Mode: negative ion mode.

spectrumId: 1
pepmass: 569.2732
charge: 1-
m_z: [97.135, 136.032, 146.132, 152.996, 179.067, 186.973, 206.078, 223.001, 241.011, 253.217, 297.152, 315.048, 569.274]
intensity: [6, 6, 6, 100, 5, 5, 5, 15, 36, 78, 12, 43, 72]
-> [M-H]- of LPI 16:1, C25H47O12P (rule-based lipid annotation). Observed at 1.5 min. CE 30.
Fragment ions: m/z 152.996 C3H6O5P-; m/z 223.001 C6H8O7P-; m/z 241.011 C6H10O8P-; m/z 253.217 C16H29O2-; m/z 315.048 C9H16O10P-; m/z 569.274 precursor

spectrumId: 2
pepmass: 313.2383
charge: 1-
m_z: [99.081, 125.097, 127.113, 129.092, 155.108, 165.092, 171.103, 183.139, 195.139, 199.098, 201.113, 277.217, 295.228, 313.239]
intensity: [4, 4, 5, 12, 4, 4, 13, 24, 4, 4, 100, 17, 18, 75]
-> Composition C18H33O4-; not identified further. Class: Fatty Acyls. Possibly formed in the source. Observed at 1.5 min. CE 30.
Fragment ions: m/z 127.113 C8H15O-; m/z 129.092 C7H13O2-; m/z 155.108 C9H15O2-; m/z 165.092 C10H13O2-; m/z 171.103 C9H15O3-; m/z 183.139 C11H19O2-; m/z 199.098 C10H15O4-; m/z 201.113 C10H17O4-; m/z 277.217 C18H29O2-; m/z 295.228 C18H31O3-; m/z 313.239 precursor

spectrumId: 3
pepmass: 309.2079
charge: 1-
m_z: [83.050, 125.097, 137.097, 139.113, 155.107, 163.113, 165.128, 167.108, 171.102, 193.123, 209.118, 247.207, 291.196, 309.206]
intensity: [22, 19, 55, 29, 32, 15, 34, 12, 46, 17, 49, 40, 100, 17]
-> Composition C18H29O4-; not identified further. Observed at 1.5 min. CE 30.
Fragment ions: m/z 83.050 C5H7O-; m/z 125.097 C8H13O-; m/z 137.097 C9H13O-; m/z 139.113 C9H15O-; m/z 155.107 C9H15O2-; m/z 163.113 C11H15O-; m/z 165.128 C11H17O-; m/z 167.108 C10H15O2-; m/z 171.102 C9H15O3-; m/z 193.123 C12H17O2-; m/z 209.118 C12H17O3-; m/z 247.207 C17H27O-; m/z 291.196 C18H27O3-; m/z 309.206 precursor

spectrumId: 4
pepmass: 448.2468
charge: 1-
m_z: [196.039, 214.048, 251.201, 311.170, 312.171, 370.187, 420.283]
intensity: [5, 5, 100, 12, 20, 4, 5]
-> Fragments are those of a lysophosphatidylethanolamine. Mass fits LPE 16:2, C21H40NO7P, as [M-H]-. Observed at 1.6 min. CE 30.
Fragment ions: m/z 214.048 C5H13NO6P-; m/z 251.201 C16H27O2-

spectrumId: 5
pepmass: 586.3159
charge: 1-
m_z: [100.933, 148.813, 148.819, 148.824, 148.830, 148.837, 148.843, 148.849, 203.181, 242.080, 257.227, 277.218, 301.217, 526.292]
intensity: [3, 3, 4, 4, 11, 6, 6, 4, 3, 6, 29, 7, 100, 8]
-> lysophosphatidylcholine; LPC 20:5; C28H48NO7P; [M+HCOO]-. Observed at 1.6 min. CE 30.
Fragment ions: m/z 242.080 C7H17NO6P-; m/z 257.227 C19H29-; m/z 277.218 C18H29O2-; m/z 301.217 C20H29O2-; m/z 526.292 C27H45NO7P-

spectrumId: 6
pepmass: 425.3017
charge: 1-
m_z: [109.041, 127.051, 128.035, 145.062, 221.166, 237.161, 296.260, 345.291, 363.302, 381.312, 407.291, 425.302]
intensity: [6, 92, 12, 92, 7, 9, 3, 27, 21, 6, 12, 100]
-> C23H41N2O5-; most likely C23H42N2O5 as [M-H]-. No structure assigned. Observed at 1.7 min. CE 30.
Structure candidates for C23H42N2O5 [M-H]-, most likely first: 0.05 CCCCCCCCC1OC1CCCCCCCC(=O)NC(CCC(N)=O)C(=O)O (in silico); 0.95 not listed
Fragment ions: m/z 109.041 C5H5N2O-; m/z 127.051 C5H7N2O2-; m/z 128.035 C5H6NO3-; m/z 145.062 C5H9N2O3-; m/z 221.166 C13H21N2O-; m/z 237.161 C13H21N2O2-; m/z 345.291 C22H37N2O-; m/z 363.302 C22H39N2O2-; m/z 381.312 C22H41N2O3-; m/z 407.291 C23H39N2O4-; m/z 425.302 precursor

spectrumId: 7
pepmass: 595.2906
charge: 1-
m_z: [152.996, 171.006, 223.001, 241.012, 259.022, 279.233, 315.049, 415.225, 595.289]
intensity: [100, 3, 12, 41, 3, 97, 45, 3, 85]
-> lysophosphatidylinositol; LPI 18:2; C27H49O12P; [M-H]-. Double-bond position and branching are not determined. Observed at 1.8 min. CE 30.
Fragment ions: m/z 152.996 C3H6O5P-; m/z 223.001 C6H8O7P-; m/z 241.012 C6H10O8P-; m/z 279.233 C18H31O2-; m/z 315.049 C9H16O10P-; m/z 595.289 precursor

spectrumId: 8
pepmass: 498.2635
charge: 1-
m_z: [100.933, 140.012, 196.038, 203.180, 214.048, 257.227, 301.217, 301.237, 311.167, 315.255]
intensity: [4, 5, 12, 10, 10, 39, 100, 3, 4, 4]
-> LPE 20:5, C25H42NO7P, [M-H]-; lysophosphatidylethanolamine by its class-specific fragments. Observed at 1.8 min. CE 30.
Fragment ions: m/z 140.012 C2H7NO4P-; m/z 196.038 C5H11NO5P-; m/z 203.180 C15H23-; m/z 214.048 C5H13NO6P-; m/z 257.227 C19H29-; m/z 301.217 C20H29O2-

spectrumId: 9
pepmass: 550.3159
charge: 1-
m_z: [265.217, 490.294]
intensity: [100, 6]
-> LPC 17:2, C25H48NO7P, [M+HCOO]-; lysophosphatidylcholine by its class-specific fragments. Observed at 1.9 min. CE 30.
Fragment ions: m/z 265.217 C17H29O2-; m/z 490.294 C24H45NO7P-

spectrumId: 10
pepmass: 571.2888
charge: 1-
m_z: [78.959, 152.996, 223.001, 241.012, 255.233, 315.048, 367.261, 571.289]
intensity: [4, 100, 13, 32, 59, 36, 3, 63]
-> Level 3: LPI 16:0 | C25H49O12P | [M-H]-. Branching and the place of the chain on the backbone are not determined. Observed at 2.0 min. CE 30.
Fragment ions: m/z 78.959 O3P-; m/z 152.996 C3H6O5P-; m/z 223.001 C6H8O7P-; m/z 241.012 C6H10O8P-; m/z 255.233 C16H31O2-; m/z 315.048 C9H16O10P-; m/z 571.289 precursor

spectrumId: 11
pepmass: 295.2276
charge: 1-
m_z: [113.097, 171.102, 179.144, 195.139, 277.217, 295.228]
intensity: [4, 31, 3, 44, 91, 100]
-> Composition C18H31O3-; not identified further. Observed at 2.1 min. CE 30.
Fragment ions: m/z 113.097 C7H13O-; m/z 171.102 C9H15O3-; m/z 195.139 C12H19O2-; m/z 277.217 C18H29O2-; m/z 295.228 precursor

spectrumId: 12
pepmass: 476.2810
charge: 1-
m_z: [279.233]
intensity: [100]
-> C23H43NO7P-; most likely C23H44NO7P as [M-H]-. No structure assigned. Observed at 2.4 min. CE 30.
Fragment ions: m/z 279.233 C18H31O2-

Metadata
Source: Helicoverpa armigera
Acquired on: Thermo Fusion Tribrid Orbitrap
Study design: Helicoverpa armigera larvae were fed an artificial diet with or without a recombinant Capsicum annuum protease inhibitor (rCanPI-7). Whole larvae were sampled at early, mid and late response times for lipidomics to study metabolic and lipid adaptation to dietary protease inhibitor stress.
Treatment: artificial diet (control)
Method: negative mode
Time: early response (0.5-6 h)
Medium: artificial diet
Material: whole larvae
Project: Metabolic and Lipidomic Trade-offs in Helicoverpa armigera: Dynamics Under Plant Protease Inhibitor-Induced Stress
